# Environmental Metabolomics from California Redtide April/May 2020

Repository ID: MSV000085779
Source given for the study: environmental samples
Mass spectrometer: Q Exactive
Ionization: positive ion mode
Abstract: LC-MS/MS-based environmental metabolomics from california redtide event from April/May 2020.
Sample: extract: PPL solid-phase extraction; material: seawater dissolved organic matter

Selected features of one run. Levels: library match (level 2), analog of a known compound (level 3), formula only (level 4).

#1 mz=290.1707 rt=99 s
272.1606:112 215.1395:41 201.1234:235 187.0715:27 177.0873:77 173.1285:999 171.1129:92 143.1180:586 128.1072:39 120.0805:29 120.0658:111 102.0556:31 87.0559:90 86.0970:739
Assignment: Ion C12H24N3O5+, likely [M+H]+ of C12H23N3O5; structure open. Likely class: Carboxylic acids and derivatives. Estimated probability 0.98.
Peak assignments: m/z 86.0970 C5H12N+; m/z 87.0559 C3H7N2O+; m/z 120.0658 C4H10NO3+; m/z 143.1180 C7H15N2O+; m/z 171.1129 C8H15N2O2+; m/z 173.1285 C8H17N2O2+; m/z 177.0873 C6H13N2O4+; m/z 201.1234 C9H17N2O3+ loss of C3H7NO2; m/z 215.1395 C10H19N2O3+ loss of C2H5NO2; m/z 272.1606 C12H22N3O4+ loss of H2O
Structure candidates for C12H23N3O5 [M+H]+, most likely first: Leu-Ser-Ala, CC(C)CC(N)C(=O)NC(CO)C(=O)NC(C)C(=O)O 0.08; Ser-Leu-Ala, CC(C)CC(NC(=O)C(N)CO)C(=O)NC(C)C(=O)O 0.07; Gly-Leu-Thr, CC(C)CC(NC(=O)CN)C(=O)NC(C(=O)O)C(C)O 0.06; other 0.79

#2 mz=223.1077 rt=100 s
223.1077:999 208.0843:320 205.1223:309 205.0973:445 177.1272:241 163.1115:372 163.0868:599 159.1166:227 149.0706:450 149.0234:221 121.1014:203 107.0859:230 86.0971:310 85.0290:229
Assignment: Best ion formula, uncertain: C11H15N2O3+. Estimated probability 0.80.
Peak assignments: m/z 85.0290 C4H5O2+; m/z 86.0971 C5H12N+; m/z 107.0859 C8H11+; m/z 149.0234 C8H5O3+ loss of C3H10N2; m/z 149.0706 C8H9N2O+ loss of C3H6O2; m/z 163.0868 C9H11N2O+ loss of C2H4O2; m/z 205.0973 C11H13N2O2+ loss of H2O; m/z 208.0843 C10H12N2O3+•; m/z 223.1077 C11H15N2O3+ precursor

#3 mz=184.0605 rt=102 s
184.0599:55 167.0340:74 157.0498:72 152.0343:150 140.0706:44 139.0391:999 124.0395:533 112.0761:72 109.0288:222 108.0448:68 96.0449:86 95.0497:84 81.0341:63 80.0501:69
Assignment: Ion C8H10NO4+, likely [M+H]+ of C8H9NO4; structure open. Estimated probability 0.85.
Peak assignments: m/z 80.0501 C5H6N+; m/z 81.0341 C5H5O+; m/z 95.0497 C6H7O+ loss of C2H3NO3; m/z 96.0449 C5H6NO+ loss of C3H4O3; m/z 108.0448 C6H6NO+ loss of C2H4O3; m/z 109.0288 C6H5O2+ loss of C2H5NO2; m/z 112.0761 C6H10NO+ loss of C2O3; m/z 124.0395 C6H6NO2+ loss of C2H4O2; m/z 139.0391 C7H7O3+ loss of CH3NO; m/z 140.0706 C7H10NO2+ loss of CO2; m/z 152.0343 C7H6NO3+ loss of CH4O; m/z 157.0498 C7H9O4+ loss of HCN; m/z 167.0340 C8H7O4+ loss of NH3; m/z 184.0599 C8H10NO4+ precursor

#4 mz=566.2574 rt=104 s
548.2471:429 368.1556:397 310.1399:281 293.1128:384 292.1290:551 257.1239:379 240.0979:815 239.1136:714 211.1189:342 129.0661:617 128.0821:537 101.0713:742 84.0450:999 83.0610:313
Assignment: Ion C24H36N7O9+, likely [M+H]+ of C24H35N7O9; structure open. Likely class: Polypeptides. Estimated probability 0.99.
Peak assignments: m/z 83.0610 C4H7N2+; m/z 84.0450 C4H6NO+; m/z 101.0713 C4H9N2O+; m/z 128.0821 C5H10N3O+; m/z 129.0661 C5H9N2O2+; m/z 211.1189 C9H15N4O2+; m/z 240.0979 C10H14N3O4+; m/z 292.1290 C14H18N3O4+; m/z 293.1128 C14H17N2O5+; m/z 310.1399 C14H20N3O5+; m/z 368.1556 C15H22N5O6+; m/z 548.2471 C24H34N7O8+ loss of H2O
Structure candidates for C24H35N7O9 [M+H]+, most likely first: NC(=O)CCC(N)C(=O)NC(CCC(N)=O)C(=O)NC(CCC(N)=O)C(=O)NC(Cc1ccc(O)cc1)C(=O)O (in silico) 0.21; other 0.79

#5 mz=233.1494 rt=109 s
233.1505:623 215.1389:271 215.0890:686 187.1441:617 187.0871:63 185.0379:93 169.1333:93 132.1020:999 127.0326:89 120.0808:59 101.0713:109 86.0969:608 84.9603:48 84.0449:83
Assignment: Ion C10H21N2O4+, likely [M+H]+ of C10H20N2O4; structure open. Likely class: Carboxylic acids and derivatives. Estimated probability 0.99.
Peak assignments: m/z 84.0449 C4H6NO+; m/z 86.0969 C5H12N+; m/z 101.0713 C4H9N2O+; m/z 120.0808 C8H10N+; m/z 132.1020 C6H14NO2+; m/z 169.1333 C9H17N2O+ loss of CH2O2 + H2O; m/z 187.1441 C9H19N2O2+ loss of CH2O2; m/z 215.1389 C10H19N2O3+ loss of H2O; m/z 233.1505 C10H21N2O4+ precursor
Structure candidates for C10H20N2O4 [M+H]+, most likely first: Threonylleucine, CC(C)CC(NC(=O)C(N)C(C)O)C(=O)O 0.06; Thr-Ile, CCC(C)C(NC(=O)C(N)C(C)O)C(=O)O 0.04; other 0.90

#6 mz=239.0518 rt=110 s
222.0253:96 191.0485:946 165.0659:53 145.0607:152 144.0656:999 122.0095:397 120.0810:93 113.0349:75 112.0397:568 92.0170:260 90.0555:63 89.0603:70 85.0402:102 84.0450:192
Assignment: Ion C7H15N2O3S2+, likely [M+H]+ of C7H14N2O3S2; structure open. Likely class: Carboxylic acids and derivatives. Estimated probability 0.92.
Peak assignments: m/z 84.0450 C4H6NO+; m/z 85.0402 C3H5N2O+; m/z 89.0603 C4H9O2+; m/z 90.0555 C3H8NO2+; m/z 92.0170 C2H6NOS+; m/z 112.0397 C5H6NO2+; m/z 113.0349 C4H5N2O2+; m/z 122.0095 C3H8NS2+; m/z 144.0656 C6H10NO3+ loss of CH5NS2; m/z 145.0607 C5H9N2O3+ loss of C2H6S2; m/z 191.0485 C6H11N2O3S+ loss of CH4S; m/z 222.0253 C7H12NO3S2+ loss of NH3
Structure candidates for C7H14N2O3S2 [M+H]+, most likely first: CSSCC(N)C(=O)NC(C)C(=O)O (in silico) 0.08; COC(=O)CNC(=O)C(N)CSSC (in silico) 0.04; other 0.88

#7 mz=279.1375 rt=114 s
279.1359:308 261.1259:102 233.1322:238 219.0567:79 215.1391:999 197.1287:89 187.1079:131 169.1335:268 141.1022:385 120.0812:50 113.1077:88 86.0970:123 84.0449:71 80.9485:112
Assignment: Ion C11H23N2O4S+, likely [M+H]+ of C11H22N2O4S; structure open. Likely class: Carboxylic acids and derivatives. Estimated probability 0.97.
Peak assignments: m/z 84.0449 C4H6NO+; m/z 86.0970 C5H12N+; m/z 113.1077 C6H13N2+; m/z 120.0812 C8H10N+; m/z 141.1022 C7H13N2O+; m/z 169.1335 C9H17N2O+; m/z 187.1079 C8H15N2O3+ loss of C3H8OS; m/z 197.1287 C10H17N2O2+ loss of CH6O2S; m/z 215.1391 C10H19N2O3+ loss of CH4OS; m/z 233.1322 C10H21N2O2S+ loss of CH2O2; m/z 279.1359 C11H23N2O4S+ precursor

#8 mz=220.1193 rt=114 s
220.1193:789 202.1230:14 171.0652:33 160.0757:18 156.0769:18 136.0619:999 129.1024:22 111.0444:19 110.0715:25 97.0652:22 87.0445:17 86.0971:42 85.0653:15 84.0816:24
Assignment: Composition C10H14N5O+; not identified further. Likely class: Imidazopyrimidines. Estimated probability 0.98.
Peak assignments: m/z 136.0619 C5H6N5+ loss of C5H8O; m/z 220.1193 C10H14N5O+ precursor

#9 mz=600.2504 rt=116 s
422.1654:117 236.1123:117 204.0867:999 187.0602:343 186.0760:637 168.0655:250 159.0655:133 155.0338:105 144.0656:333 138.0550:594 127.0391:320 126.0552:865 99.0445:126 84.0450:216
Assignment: Ion C24H42NO16+, likely [M+H]+ of C24H41NO16; structure open. Likely class: Organooxygen compounds. Estimated probability 0.99.
Peak assignments: m/z 84.0450 C4H6NO+; m/z 99.0445 C5H7O2+; m/z 126.0552 C6H8NO2+; m/z 127.0391 C6H7O3+; m/z 138.0550 C7H8NO2+; m/z 144.0656 C6H10NO3+; m/z 155.0338 C7H7O4+; m/z 159.0655 C7H11O4+; m/z 168.0655 C8H10NO3+; m/z 186.0760 C8H12NO4+; m/z 187.0602 C8H11O5+; m/z 204.0867 C8H14NO5+; m/z 236.1123 C9H18NO6+; m/z 422.1654 C17H28NO11+

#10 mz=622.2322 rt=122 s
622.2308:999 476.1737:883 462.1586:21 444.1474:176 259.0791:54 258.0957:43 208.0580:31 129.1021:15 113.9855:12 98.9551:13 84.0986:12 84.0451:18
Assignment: Ion C24H41NNaO16+, likely [M+Na]+ of C24H41NO16; structure open. Likely class: Organooxygen compounds. Estimated probability 0.97.
Peak assignments: m/z 258.0957 C9H17NNaO6+; m/z 259.0791 C9H16NaO7+; m/z 444.1474 C17H27NNaO11+; m/z 476.1737 C18H31NNaO12+; m/z 622.2308 C24H41NNaO16+ precursor

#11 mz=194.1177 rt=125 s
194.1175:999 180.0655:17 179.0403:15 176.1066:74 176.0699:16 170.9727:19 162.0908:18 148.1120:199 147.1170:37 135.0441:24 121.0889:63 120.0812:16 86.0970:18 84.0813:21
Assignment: Ion C11H16NO2+, likely [M+H]+ of C11H15NO2; structure open. Estimated probability 0.89.
Peak assignments: m/z 84.0813 C5H10N+; m/z 86.0970 C5H12N+; m/z 120.0812 C8H10N+ loss of C3H6O2; m/z 135.0441 C8H7O2+ loss of C3H9N; m/z 148.1120 C10H14N+ loss of CH2O2; m/z 162.0908 C10H12NO+ loss of CH4O; m/z 176.1066 C11H14NO+ loss of H2O; m/z 194.1175 C11H16NO2+ precursor
Structure candidates for C11H15NO2 [M+H]+, most likely first: N,N-Dimethyl-phenylalanine, CN(C)C(Cc1ccccc1)C(=O)O 0.34; other 0.66

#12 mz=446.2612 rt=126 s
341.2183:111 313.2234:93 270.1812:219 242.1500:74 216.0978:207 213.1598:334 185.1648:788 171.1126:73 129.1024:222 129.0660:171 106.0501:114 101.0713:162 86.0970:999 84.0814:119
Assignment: Ion C19H36N5O7+, likely [M+H]+ of C19H35N5O7; structure open. Likely class: Polypeptides. Estimated probability 0.98.
Peak assignments: m/z 84.0814 C5H10N+; m/z 86.0970 C5H12N+; m/z 101.0713 C4H9N2O+; m/z 106.0501 C3H8NO3+; m/z 129.0660 C5H9N2O2+; m/z 129.1024 C6H13N2O+; m/z 171.1126 C8H15N2O2+; m/z 185.1648 C10H21N2O+; m/z 213.1598 C11H21N2O2+; m/z 216.0978 C8H14N3O4+; m/z 242.1500 C11H20N3O3+; m/z 270.1812 C13H24N3O3+; m/z 313.2234 C15H29N4O3+; m/z 341.2183 C16H29N4O4+

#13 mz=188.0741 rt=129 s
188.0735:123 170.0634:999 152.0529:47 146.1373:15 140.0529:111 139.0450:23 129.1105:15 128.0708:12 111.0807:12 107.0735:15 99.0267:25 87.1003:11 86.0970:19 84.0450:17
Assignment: Ion C8H14NO2S+, likely [M+H]+ of C8H13NO2S; structure open. Likely class: Azoles. Estimated probability 0.99.
Peak assignments: m/z 140.0529 C7H10NS+ loss of CH4O2; m/z 152.0529 C8H10NS+ loss of 2 H2O; m/z 170.0634 C8H12NOS+ loss of H2O; m/z 188.0735 C8H14NO2S+ precursor

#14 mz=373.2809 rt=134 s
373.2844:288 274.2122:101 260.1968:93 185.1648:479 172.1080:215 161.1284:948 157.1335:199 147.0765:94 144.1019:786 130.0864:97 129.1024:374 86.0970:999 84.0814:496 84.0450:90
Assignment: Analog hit: leucylvalyllysine | CC(C)CC(N)C(=O)NC(C(=O)NC(CCCCN)C(=O)O)C(C)C | [M+H]+ | delta +14.0157 | +CH2. Formula C18H36N4O4, [M+H]+. The scaffold is a hypothesis.
Peak assignments: m/z 84.0450 C4H6NO+; m/z 84.0814 C5H10N+; m/z 86.0970 C5H12N+; m/z 129.1024 C6H13N2O+; m/z 130.0864 C6H12NO2+; m/z 144.1019 C7H14NO2+; m/z 147.0765 C5H11N2O3+; m/z 161.1284 C7H17N2O2+; m/z 185.1648 C10H21N2O+; m/z 260.1968 C12H26N3O3+; m/z 274.2122 C13H28N3O3+ loss of C5H9NO; m/z 373.2844 C18H37N4O4+ precursor

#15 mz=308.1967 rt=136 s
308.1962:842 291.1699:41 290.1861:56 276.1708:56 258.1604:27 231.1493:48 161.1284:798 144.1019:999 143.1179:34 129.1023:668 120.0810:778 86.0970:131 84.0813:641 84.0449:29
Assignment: Ion C16H26N3O3+, likely [M+H]+ of C16H25N3O3; structure open. Likely class: Carboxylic acids and derivatives. Estimated probability 0.96.
Peak assignments: m/z 84.0813 C5H10N+; m/z 86.0970 C5H12N+; m/z 120.0810 C8H10N+; m/z 129.1023 C6H13N2O+; m/z 144.1019 C7H14NO2+; m/z 161.1284 C7H17N2O2+; m/z 231.1493 C14H19N2O+ loss of C2H7NO2; m/z 276.1708 C15H22N3O2+ loss of CH4O; m/z 290.1861 C16H24N3O2+ loss of H2O; m/z 291.1699 C16H23N2O3+ loss of NH3; m/z 308.1962 C16H26N3O3+ precursor
Structure candidates for C16H25N3O3 [M+H]+, most likely first: COC(=O)C(CCCCN)NC(=O)C(N)Cc1ccccc1 (in silico) 0.16; other 0.84

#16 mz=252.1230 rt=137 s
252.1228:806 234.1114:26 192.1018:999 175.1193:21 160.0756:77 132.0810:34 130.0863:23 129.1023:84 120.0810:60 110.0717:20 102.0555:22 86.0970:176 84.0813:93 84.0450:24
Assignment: Ion C13H18NO4+, likely [M+H]+ of C13H17NO4; structure open. Estimated probability 0.94.
Peak assignments: m/z 84.0813 C5H10N+; m/z 86.0970 C5H12N+; m/z 120.0810 C8H10N+; m/z 160.0756 C10H10NO+ loss of C3H8O3; m/z 192.1018 C11H14NO2+ loss of C2H4O2; m/z 252.1228 C13H18NO4+ precursor

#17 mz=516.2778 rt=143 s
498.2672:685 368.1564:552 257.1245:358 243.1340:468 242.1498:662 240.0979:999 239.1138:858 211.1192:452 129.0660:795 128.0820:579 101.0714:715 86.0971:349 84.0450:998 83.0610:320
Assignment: Ion C21H38N7O8+, likely [M+H]+ of C21H37N7O8; structure open. Likely class: Polypeptides. Estimated probability 0.98.
Peak assignments: m/z 83.0610 C4H7N2+; m/z 84.0450 C4H6NO+; m/z 86.0971 C5H12N+; m/z 101.0714 C4H9N2O+; m/z 128.0820 C5H10N3O+; m/z 129.0660 C5H9N2O2+; m/z 211.1192 C9H15N4O2+; m/z 239.1138 C10H15N4O3+; m/z 240.0979 C10H14N3O4+; m/z 242.1498 C11H20N3O3+; m/z 243.1340 C11H19N2O4+; m/z 257.1245 C10H17N4O4+; m/z 368.1564 C15H22N5O6+; m/z 498.2672 C21H36N7O7+ loss of H2O
Structure candidates for C21H37N7O8 [M+H]+, most likely first: CC(C)CC(NC(=O)C(CCC(N)=O)NC(=O)C(CCC(N)=O)NC(=O)C(N)CCC(N)=O)C(=O)O (in silico) 0.07; CCC(C)C(NC(=O)C(CCC(N)=O)NC(=O)C(CCC(N)=O)NC(=O)C(N)CCC(N)=O)C(=O)O (in silico) 0.05; other 0.88

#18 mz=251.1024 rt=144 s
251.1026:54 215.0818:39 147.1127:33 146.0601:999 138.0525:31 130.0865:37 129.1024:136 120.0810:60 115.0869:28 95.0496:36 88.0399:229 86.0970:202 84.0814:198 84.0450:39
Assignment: Best ion formula, uncertain: C12H15N2O4+. Estimated probability 0.84.
Peak assignments: m/z 84.0814 C5H10N+; m/z 88.0399 C3H6NO2+; m/z 120.0810 C8H10N+; m/z 146.0601 C9H8NO+; m/z 251.1026 C12H15N2O4+ precursor

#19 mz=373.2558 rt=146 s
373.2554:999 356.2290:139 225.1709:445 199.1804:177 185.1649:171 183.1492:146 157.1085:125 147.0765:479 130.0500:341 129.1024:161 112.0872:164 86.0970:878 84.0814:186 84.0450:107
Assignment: Level 4: C16H32N6O4 | [M+H]+.
Peak assignments: m/z 84.0450 C4H6NO+; m/z 84.0814 C5H10N+; m/z 86.0970 C5H12N+; m/z 112.0872 C5H10N3+; m/z 129.1024 C6H13N2O+; m/z 130.0500 C5H8NO3+; m/z 147.0765 C5H11N2O3+; m/z 157.1085 C6H13N4O+; m/z 183.1492 C10H19N2O+; m/z 185.1649 C10H21N2O+; m/z 199.1804 C11H23N2O+; m/z 225.1709 C11H21N4O+; m/z 356.2290 C16H30N5O4+ loss of NH3; m/z 373.2554 C16H33N6O4+ precursor

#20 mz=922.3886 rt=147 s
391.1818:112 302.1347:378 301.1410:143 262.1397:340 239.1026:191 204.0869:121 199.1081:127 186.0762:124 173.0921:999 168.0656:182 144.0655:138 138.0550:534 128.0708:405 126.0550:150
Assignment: Formula C37H59N7O20, ion [M+H]+. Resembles (NAG)(anNAM)-AemA (CC(=O)NC1C(OC2C3COC(O3)C(NC(C)=O)C2OC(C)C(=O)NC(C)C(=O)NC(CCC(=O)NC(CCCC(N)C(=O)O)C(=O)NC(C)C(=O)O)C(=O)O)OC(CO)C(O)C1O) but not peak for peak; possibly an isomer. Belongs to Organic acids and derivatives / Carboxylic acids and derivatives.
Peak assignments: m/z 126.0550 C6H8NO2+; m/z 128.0708 C6H10NO2+; m/z 138.0550 C7H8NO2+; m/z 144.0655 C6H10NO3+; m/z 168.0656 C8H10NO3+; m/z 173.0921 C7H13N2O3+; m/z 186.0762 C8H12NO4+; m/z 199.1081 C9H15N2O3+; m/z 204.0869 C8H14NO5+; m/z 239.1026 C11H15N2O4+; m/z 262.1397 C10H20N3O5+; m/z 301.1410 C14H17N6O2+; m/z 302.1347 C12H20N3O6+

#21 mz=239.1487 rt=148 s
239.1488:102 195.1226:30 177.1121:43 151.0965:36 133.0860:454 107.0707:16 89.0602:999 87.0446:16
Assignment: Composition C10H23O6+; not identified further. Likely class: Organooxygen compounds. Possibly formed in the source. Estimated probability 1.00.
Peak assignments: m/z 89.0602 C4H9O2+; m/z 177.1121 C8H17O4+ loss of C2H6O2; m/z 239.1488 C10H23O6+ precursor

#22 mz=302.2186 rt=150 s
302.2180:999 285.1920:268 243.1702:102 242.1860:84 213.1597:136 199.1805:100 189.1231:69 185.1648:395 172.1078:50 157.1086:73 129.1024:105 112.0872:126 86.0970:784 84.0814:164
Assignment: Ion C13H28N5O3+, likely [M+H]+ of C13H27N5O3; structure open. Likely class: Carboxylic acids and derivatives. Estimated probability 0.93.
Peak assignments: m/z 84.0814 C5H10N+; m/z 86.0970 C5H12N+; m/z 112.0872 C5H10N3+; m/z 129.1024 C6H13N2O+; m/z 157.1086 C6H13N4O+; m/z 172.1078 C7H14N3O2+; m/z 185.1648 C10H21N2O+; m/z 189.1231 C8H17N2O3+; m/z 199.1805 C11H23N2O+; m/z 213.1597 C11H21N2O2+ loss of C2H7N3O; m/z 242.1860 C12H24N3O2+ loss of CH4N2O; m/z 243.1702 C12H23N2O3+ loss of CH5N3; m/z 285.1920 C13H25N4O3+ loss of NH3; m/z 302.2180 C13H28N5O3+ precursor

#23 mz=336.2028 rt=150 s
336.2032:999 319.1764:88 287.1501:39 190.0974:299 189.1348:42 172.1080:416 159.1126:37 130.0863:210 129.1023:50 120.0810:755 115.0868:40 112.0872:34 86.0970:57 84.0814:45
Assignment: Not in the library, but it fragments like 2-(2-amino-3-phenylpropanamido)-5-carbamimidamidopentanoic acid (N=C(N)NCCCC(NC(=O)C(N)Cc1ccccc1)C(=O)O) offset by +14.0157 = +CH2. That gives C16H25N5O3 ([M+H]+). The formula is firmer than the structure.
Peak assignments: m/z 84.0814 C5H10N+; m/z 86.0970 C5H12N+; m/z 112.0872 C5H10N3+; m/z 115.0868 C5H11N2O+; m/z 120.0810 C8H10N+; m/z 129.1023 C6H13N2O+; m/z 130.0863 C6H12NO2+; m/z 172.1080 C7H14N3O2+; m/z 189.1348 C7H17N4O2+; m/z 190.0974 C10H12N3O+; m/z 287.1501 C15H19N4O2+ loss of CH7NO; m/z 319.1764 C16H23N4O3+ loss of NH3; m/z 336.2032 C16H26N5O3+ precursor

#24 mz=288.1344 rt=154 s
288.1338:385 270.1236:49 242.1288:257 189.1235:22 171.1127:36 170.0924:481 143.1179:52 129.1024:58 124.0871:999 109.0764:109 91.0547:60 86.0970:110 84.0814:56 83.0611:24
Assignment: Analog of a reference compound (O=C(Cc1ccccc1)NC(Cc1cnc[nH]1)C(=O)O); mass difference +14.0157, +CH2. Ion C15H18N3O3+, neutral C15H17N3O3. Likely change: one more CH2 (methylated form or homolog). The link is tentative.
Peak assignments: m/z 83.0611 C4H7N2+; m/z 91.0547 C7H7+; m/z 109.0764 C6H9N2+; m/z 124.0871 C6H10N3+; m/z 170.0924 C7H12N3O2+; m/z 242.1288 C14H16N3O+ loss of CH2O2; m/z 270.1236 C15H16N3O2+ loss of H2O; m/z 288.1338 C15H18N3O3+ precursor

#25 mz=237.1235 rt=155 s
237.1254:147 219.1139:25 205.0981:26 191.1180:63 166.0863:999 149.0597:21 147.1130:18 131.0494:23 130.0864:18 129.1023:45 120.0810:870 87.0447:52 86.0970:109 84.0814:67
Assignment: Ion C12H17N2O3+, likely [M+H]+ of C12H16N2O3; structure open. Likely class: Carboxylic acids and derivatives. Estimated probability 0.99.
Peak assignments: m/z 84.0814 C5H10N+; m/z 86.0970 C5H12N+; m/z 87.0447 C4H7O2+; m/z 120.0810 C8H10N+; m/z 129.1023 C6H13N2O+; m/z 166.0863 C9H12NO2+ loss of C3H5NO; m/z 191.1180 C11H15N2O+ loss of CH2O2; m/z 237.1254 C12H17N2O3+ precursor
Structure candidates for C12H16N2O3 [M+H]+, most likely first: Ala-phe, CC(N)C(=O)NC(Cc1ccccc1)C(=O)O 0.30; other 0.70

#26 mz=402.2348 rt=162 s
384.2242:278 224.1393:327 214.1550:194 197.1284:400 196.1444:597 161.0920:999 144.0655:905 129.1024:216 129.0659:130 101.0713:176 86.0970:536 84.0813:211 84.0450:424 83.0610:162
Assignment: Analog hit: glutaminylleucyllysine | CC(C)CC(NC(=O)C(N)CCC(N)=O)C(=O)NC(CCCCN)C(=O)O | [M+H]+ | delta +13.9793 | +O -H2. Likely C17H31N5O6, observed as [M+H]+. Reads as CH2 oxidized to a carbonyl. The formula is firmer than the structure.
Peak assignments: m/z 83.0610 C4H7N2+; m/z 84.0450 C4H6NO+; m/z 84.0813 C5H10N+; m/z 86.0970 C5H12N+; m/z 101.0713 C4H9N2O+; m/z 129.0659 C5H9N2O2+; m/z 129.1024 C6H13N2O+; m/z 144.0655 C6H10NO3+; m/z 161.0920 C6H13N2O3+; m/z 196.1444 C10H18N3O+; m/z 197.1284 C10H17N2O2+; m/z 214.1550 C10H20N3O2+; m/z 224.1393 C11H18N3O2+; m/z 384.2242 C17H30N5O5+ loss of H2O

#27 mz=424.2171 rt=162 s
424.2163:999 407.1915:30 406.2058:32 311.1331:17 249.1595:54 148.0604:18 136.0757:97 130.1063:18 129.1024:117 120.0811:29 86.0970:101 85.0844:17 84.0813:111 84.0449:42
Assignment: Ion C17H31N5NaO6+, likely [M+Na]+ of C17H31N5O6; structure open. Likely class: Polypeptides. Another ion of the same compound would help confirm this. Estimated probability 0.92.
Peak assignments: m/z 84.0449 C4H6NO+; m/z 84.0813 C5H10N+; m/z 86.0970 C5H12N+; m/z 120.0811 C8H10N+; m/z 129.1024 C6H13N2O+; m/z 136.0757 C8H10NO+; m/z 249.1595 C14H21N2O2+; m/z 311.1331 C11H20N4NaO5+; m/z 406.2058 C17H29N5NaO5+ loss of H2O; m/z 407.1915 C17H28N4NaO6+ loss of NH3; m/z 424.2163 C17H31N5NaO6+ precursor

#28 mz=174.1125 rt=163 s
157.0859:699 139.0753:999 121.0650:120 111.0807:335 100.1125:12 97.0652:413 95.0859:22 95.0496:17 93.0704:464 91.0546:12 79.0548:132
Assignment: Ion C8H16NO3+, likely [M+NH4]+ of C8H12O3; structure open. Estimated probability 0.93.
Peak assignments: m/z 79.0548 C6H7+ loss of C2H9NO3; m/z 93.0704 C7H9+ loss of CH7NO3; m/z 97.0652 C6H9O+ loss of C2H7NO2; m/z 111.0807 C7H11O+ loss of CH5NO2; m/z 121.0650 C8H9O+ loss of 2 H2O + NH3; m/z 139.0753 C8H11O2+ loss of H2O + NH3; m/z 157.0859 C8H13O3+ loss of NH3

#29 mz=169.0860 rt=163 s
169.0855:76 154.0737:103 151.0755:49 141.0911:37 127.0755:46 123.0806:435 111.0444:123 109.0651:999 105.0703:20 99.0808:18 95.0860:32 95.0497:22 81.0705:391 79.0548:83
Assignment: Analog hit: Vanylglycol | COc1cc(C(O)CO)ccc1O | [M+H-H2O]+ | delta +2.0157 | +H2. That gives C9H13O3+. The link is tentative.
Peak assignments: m/z 79.0548 C6H7+ loss of C3H6O3; m/z 81.0705 C6H9+ loss of C3H4O3; m/z 95.0497 C6H7O+ loss of C3H6O2; m/z 109.0651 C7H9O+ loss of C2H4O2; m/z 111.0444 C6H7O2+ loss of C3H6O; m/z 123.0806 C8H11O+ loss of CH2O2; m/z 127.0755 C7H11O2+ loss of C2H2O; m/z 151.0755 C9H11O2+ loss of H2O; m/z 169.0855 C9H13O3+ precursor

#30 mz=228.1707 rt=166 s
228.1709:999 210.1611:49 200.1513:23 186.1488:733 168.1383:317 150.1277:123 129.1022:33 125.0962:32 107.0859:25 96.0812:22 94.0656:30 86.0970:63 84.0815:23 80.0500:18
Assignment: Best ion formula, uncertain: C11H22N3O2+. Estimated probability 0.80.
Peak assignments: m/z 86.0970 C5H12N+; m/z 94.0656 C6H8N+; m/z 125.0962 C8H13O+; m/z 129.1022 C6H13N2O+ loss of C5H9NO; m/z 150.1277 C10H16N+ loss of CH6N2O2; m/z 168.1383 C10H18NO+ loss of CH4N2O; m/z 186.1488 C10H20NO2+ loss of CH2N2; m/z 210.1611 C11H20N3O+ loss of H2O; m/z 228.1709 C11H22N3O2+ precursor

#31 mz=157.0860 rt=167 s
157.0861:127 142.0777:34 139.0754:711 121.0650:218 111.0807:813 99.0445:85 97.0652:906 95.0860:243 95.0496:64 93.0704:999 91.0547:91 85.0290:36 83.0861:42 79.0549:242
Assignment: Ion C8H13O3+, likely [M+H]+ of C8H12O3; structure open. Estimated probability 0.91.
Peak assignments: m/z 79.0549 C6H7+ loss of C2H6O3; m/z 83.0861 C6H11+ loss of C2H2O3; m/z 91.0547 C7H7+ loss of CH6O3; m/z 93.0704 C7H9+ loss of CH2O2 + H2O; m/z 95.0496 C6H7O+ loss of C2H6O2; m/z 95.0860 C7H11+ loss of CH2O3; m/z 97.0652 C6H9O+ loss of C2H4O2; m/z 99.0445 C5H7O2+ loss of C3H6O; m/z 111.0807 C7H11O+ loss of CH2O2; m/z 121.0650 C8H9O+ loss of 2 H2O; m/z 139.0754 C8H11O2+ loss of H2O; m/z 157.0861 C8H13O3+ precursor
Structure candidates for C8H12O3 [M+H]+, most likely first: 4-(3-oxobutyl)oxolan-2-one, CC(=O)CCC1COC(=O)C1 0.14; 5-(3-oxobutyl)oxolan-2-one, CC(=O)CCC1CCC(=O)O1 0.07; 5,5-dimethyl-3,3a,6,6a-tetrahydrofuro[3,2-b]furan-2-one, CC1(C)CC2OC(=O)CC2O1 0.06; other 0.73

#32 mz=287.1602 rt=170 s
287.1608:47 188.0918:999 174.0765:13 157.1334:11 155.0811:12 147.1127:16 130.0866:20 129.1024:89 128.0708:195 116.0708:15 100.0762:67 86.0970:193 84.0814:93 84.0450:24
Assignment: Best ion formula, uncertain: C13H23N2O5+. Estimated probability 0.79.
Peak assignments: m/z 84.0814 C5H10N+; m/z 86.0970 C5H12N+; m/z 100.0762 C5H10NO+; m/z 128.0708 C6H10NO2+; m/z 129.1024 C6H13N2O+; m/z 188.0918 C8H14NO4+ loss of C5H9NO; m/z 287.1608 C13H23N2O5+ precursor

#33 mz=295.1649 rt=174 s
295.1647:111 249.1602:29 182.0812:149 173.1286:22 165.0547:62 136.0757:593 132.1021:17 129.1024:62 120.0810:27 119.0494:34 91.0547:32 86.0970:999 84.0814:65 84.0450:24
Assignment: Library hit: Ile-Tyr; C15H22N2O4; [M+H]+; CCC(C)C(N)C(=O)NC(Cc1ccc(O)cc1)C(=O)O. Stereochemistry is not determined. (Organic acids and derivatives > Carboxylic acids and derivatives).
Peak assignments: m/z 84.0814 C5H10N+; m/z 86.0970 C5H12N+; m/z 91.0547 C7H7+; m/z 119.0494 C8H7O+; m/z 120.0810 C8H10N+; m/z 129.1024 C6H13N2O+; m/z 136.0757 C8H10NO+; m/z 165.0547 C9H9O3+; m/z 182.0812 C9H12NO3+; m/z 295.1647 C15H23N2O4+ precursor
